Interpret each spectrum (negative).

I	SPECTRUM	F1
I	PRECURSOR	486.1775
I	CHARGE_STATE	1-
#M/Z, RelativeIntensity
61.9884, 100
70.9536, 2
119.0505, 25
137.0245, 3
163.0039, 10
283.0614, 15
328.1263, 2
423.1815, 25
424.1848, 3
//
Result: The ion is best explained as C25H28NO9-. CE 27.5.

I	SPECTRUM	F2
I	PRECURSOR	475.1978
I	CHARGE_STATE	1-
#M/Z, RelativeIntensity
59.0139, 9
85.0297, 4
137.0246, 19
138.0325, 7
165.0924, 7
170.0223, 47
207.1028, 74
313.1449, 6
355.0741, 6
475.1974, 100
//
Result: Ion C25H31O9-, likely [M-H]- of C25H32O9; structure open. (p = 0.99). CE 27.5.

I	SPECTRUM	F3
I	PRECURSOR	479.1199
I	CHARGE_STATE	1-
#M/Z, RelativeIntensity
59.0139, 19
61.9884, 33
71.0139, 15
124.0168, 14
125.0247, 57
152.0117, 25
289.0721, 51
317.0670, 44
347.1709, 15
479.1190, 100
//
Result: The ion is C22H23O12-. (p = 1.00). CE 27.5.

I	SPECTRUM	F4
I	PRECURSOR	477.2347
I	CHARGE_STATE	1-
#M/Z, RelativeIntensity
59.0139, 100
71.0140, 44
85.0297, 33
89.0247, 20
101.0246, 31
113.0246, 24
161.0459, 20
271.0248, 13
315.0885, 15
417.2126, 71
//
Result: The ion is C22H37O11-. (p = 1.00). CE 27.5.

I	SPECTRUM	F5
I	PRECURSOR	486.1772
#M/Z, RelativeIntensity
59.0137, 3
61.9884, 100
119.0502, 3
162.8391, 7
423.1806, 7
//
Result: No annotation. CE 27.5.

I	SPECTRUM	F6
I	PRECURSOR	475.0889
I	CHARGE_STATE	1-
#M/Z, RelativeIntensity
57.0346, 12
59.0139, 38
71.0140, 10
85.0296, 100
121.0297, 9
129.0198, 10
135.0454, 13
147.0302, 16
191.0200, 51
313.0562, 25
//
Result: Ion C22H19O12-, likely [M-H]- of C22H20O12; structure open. (p = 0.98). CE 27.5.

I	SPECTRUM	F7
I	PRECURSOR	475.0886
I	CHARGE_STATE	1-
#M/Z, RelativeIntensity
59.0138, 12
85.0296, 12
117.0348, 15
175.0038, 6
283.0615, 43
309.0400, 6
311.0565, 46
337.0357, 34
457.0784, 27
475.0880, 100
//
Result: Ion C22H19O12-, likely [M-H]- of C22H20O12; structure open. (p = 0.99). CE 27.5.

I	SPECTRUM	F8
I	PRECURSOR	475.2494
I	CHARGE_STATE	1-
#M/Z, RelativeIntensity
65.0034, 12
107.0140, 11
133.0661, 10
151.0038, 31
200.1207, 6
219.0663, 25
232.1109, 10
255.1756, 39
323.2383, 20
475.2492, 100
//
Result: Ion formula probably C30H35O5-. (p = 0.69). CE 27.5.

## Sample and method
Organism listed for the study: Rhynchosia volubilis
Instrument: Q Exactive
Study: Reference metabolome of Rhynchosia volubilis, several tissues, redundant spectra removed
